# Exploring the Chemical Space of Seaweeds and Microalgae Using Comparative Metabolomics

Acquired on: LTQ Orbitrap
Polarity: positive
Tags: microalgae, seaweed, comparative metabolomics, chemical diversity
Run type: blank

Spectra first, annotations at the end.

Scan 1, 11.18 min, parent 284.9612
strong (>30%): 222.969
medium (5-30%): 125.000 160.977 186.992
weak (<5%): 89.873 98.984 195.088 195.122 195.138 206.028 223.115 223.211 239.149 248.984 [C6H12Cl2O4P+] 267.158 273.819
Scan 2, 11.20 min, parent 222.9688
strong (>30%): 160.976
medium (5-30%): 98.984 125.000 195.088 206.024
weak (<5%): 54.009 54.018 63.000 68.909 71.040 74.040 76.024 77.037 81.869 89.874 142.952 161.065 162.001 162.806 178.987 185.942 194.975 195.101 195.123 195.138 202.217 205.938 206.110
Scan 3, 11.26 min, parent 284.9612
strong (>30%): 222.968
medium (5-30%): 125.000 160.976 186.992
weak (<5%): 98.984 195.088 195.122 195.138 206.027 223.113 223.972 239.127 248.984 [C6H12Cl2O4P+] 267.159 273.819
Scan 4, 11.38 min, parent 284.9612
strong (>30%): 222.969
medium (5-30%): 125.000 160.976 186.992 273.819
weak (<5%): 89.875 98.984 195.088 195.101 195.123 195.138 206.022 223.114 239.149 248.984 [C6H12Cl2O4P+] 267.159
Scan 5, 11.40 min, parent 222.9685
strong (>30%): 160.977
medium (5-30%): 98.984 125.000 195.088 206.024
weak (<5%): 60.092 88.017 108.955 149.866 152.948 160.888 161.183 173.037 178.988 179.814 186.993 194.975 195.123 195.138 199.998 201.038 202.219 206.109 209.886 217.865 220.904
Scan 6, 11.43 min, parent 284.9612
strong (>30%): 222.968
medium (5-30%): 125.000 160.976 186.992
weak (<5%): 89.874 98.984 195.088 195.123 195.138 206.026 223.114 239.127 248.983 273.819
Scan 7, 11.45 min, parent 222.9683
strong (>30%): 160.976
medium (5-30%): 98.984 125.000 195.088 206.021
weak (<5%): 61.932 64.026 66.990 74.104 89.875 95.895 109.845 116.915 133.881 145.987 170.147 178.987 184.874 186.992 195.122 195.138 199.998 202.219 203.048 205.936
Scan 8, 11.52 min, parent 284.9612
strong (>30%): 222.968
medium (5-30%): 125.000 160.976 186.992
weak (<5%): 98.984 195.088 195.123 195.138 202.216 206.021 223.113 239.149 248.984 [C6H12Cl2O4P+] 267.159 273.818
Scan 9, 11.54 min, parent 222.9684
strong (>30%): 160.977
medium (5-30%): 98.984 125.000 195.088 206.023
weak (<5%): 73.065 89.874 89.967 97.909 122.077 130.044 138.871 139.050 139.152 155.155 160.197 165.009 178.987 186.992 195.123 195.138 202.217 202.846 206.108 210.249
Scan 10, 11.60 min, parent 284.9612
strong (>30%): 222.969
medium (5-30%): 125.000 160.976 186.992
weak (<5%): 98.984 195.088 195.123 195.138 206.023 223.115 223.972 239.149 248.984 [C6H12Cl2O4P+] 267.158 273.818
Scan 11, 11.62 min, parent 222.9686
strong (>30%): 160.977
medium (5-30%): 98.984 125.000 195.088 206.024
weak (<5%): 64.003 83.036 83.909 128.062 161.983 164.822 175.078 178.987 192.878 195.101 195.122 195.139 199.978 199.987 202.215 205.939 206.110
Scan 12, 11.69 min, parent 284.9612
strong (>30%): 222.969
medium (5-30%): 125.000 160.977 186.992 273.819
weak (<5%): 98.984 195.088 195.123 195.138 206.025 223.114 223.972 239.149 248.984 [C6H12Cl2O4P+] 267.159
Scan 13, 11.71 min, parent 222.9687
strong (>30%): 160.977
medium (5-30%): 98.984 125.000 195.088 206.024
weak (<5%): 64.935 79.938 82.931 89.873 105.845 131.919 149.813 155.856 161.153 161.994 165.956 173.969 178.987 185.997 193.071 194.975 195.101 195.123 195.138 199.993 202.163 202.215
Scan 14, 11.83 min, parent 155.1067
strong (>30%): 109.101 [C8H13+] 137.096 [C9H13O+]
medium (5-30%): 61.977 67.054 [C5H7+] 75.066 83.049 [C5H7O+] 89.874 91.077 95.086 [C7H11+] 119.085 [C9H11+] 119.131 133.872 142.890 146.171
Scan 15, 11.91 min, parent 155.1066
strong (>30%): 109.101 [C8H13+] 119.086 [C9H11+] 137.096 [C9H13O+]
medium (5-30%): 50.981 51.902 83.049 [C5H7O+] 89.873 95.086 [C7H11+] 100.095 105.029 117.018 117.982 143.958 144.103
weak (<5%): 64.016 85.869
Scan 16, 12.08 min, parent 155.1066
strong (>30%): 109.101 [C8H13+] 119.085 [C9H11+] 137.096 [C9H13O+]
medium (5-30%): 51.075 58.951 60.056 60.950 67.054 [C5H7+] 67.916 83.049 [C5H7O+] 89.876 95.086 [C7H11+] 123.866 125.096 [C8H13O+] 128.918 133.889 140.150
Scan 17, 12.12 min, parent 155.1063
strong (>30%): 109.101 [C8H13+] 137.096 [C9H13O+]
medium (5-30%): 55.006 67.054 [C5H7+] 83.049 [C5H7O+] 89.876 95.085 [C7H11+] 98.906 106.017 111.080 [C7H11O+] 119.085 [C9H11+] 120.140 130.054
Scan 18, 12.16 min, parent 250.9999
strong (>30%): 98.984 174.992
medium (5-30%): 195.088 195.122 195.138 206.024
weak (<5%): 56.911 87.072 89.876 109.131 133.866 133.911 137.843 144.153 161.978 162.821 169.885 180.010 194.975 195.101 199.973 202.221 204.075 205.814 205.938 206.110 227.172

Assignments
1 (284.9612): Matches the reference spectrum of Tris(2-chloroethyl) phosphate. Formula C6H12Cl3O4P, ion [M+H]+, structure O=P(OCCCl)(OCCCl)OCCCl.
2 (222.9688): Composition C4H10Cl2O4P+; not identified further. Possibly formed in the source.
3 (284.9612): [M+H]+ of Tris(2-chloroethyl) phosphate (C6H12Cl3O4P); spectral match. ClCCOP(=O)(OCCCl)OCCCl
4 (284.9612): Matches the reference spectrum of Tris(2-chloroethyl) phosphate. Formula C6H12Cl3O4P, ion [M+H]+, structure O=P(OCCCl)(OCCCl)OCCCl. Isomers are not excluded. Compound class: Organic acids and derivatives > Organic phosphoric acids and derivatives.
5 (222.9685): Composition C4H10Cl2O4P+; not identified further. Possibly formed in the source.
6 (284.9612): Putatively Tris(2-chloroethyl) phosphate (C6H12Cl3O4P, [M+H]+): O=P(OCCCl)(OCCCl)OCCCl. (Organic acids and derivatives > Organic phosphoric acids and derivatives)
7 (222.9683): Composition C4H10Cl2O4P+; not identified further. Possibly formed in the source. Confidence 0.95.
8 (284.9612): Tris(2-chloroethyl) phosphate, C6H12Cl3O4P, [M+H]+, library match (level 2). SMILES O=P(OCCCl)(OCCCl)OCCCl. Compound class: Organic phosphoric acids and derivatives.
9 (222.9684): Composition C4H10Cl2O4P+; not identified further. Possibly formed in the source. Confidence 0.95.
10 (284.9612): C6H12Cl3O4P, seen as [M+H]+. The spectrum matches Tris(2-chloroethyl) phosphate, O(CCCl)P(=O)(OCCCl)OCCCl (MSI level 2). No standard was run, so an isomer is possible.
11 (222.9686): Composition C4H10Cl2O4P+; not identified further. Possibly formed in the source.
12 (284.9612): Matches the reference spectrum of Tris(2-chloroethyl) phosphate. Formula C6H12Cl3O4P, ion [M+H]+, structure O=P(OCCCl)(OCCCl)OCCCl. (Organic acids and derivatives > Organic phosphoric acids and derivatives)
13 (222.9687): Composition C4H10Cl2O4P+; not identified further. Possibly formed in the source. Confidence 0.95.
14 (155.1067): Ion C9H15O2+, likely [M+H]+ of C9H14O2; structure open.
15 (155.1066): Ion C9H15O2+, likely [M+H]+ of C9H14O2; structure open.
16 (155.1066): Ion C9H15O2+, likely [M+H]+ of C9H14O2; structure open.
17 (155.1063): Composition C9H15O2+; not identified further.
18 (250.9999): Composition C6H14Cl2O4P+; not identified further. Possibly formed in the source. Confidence 0.96.
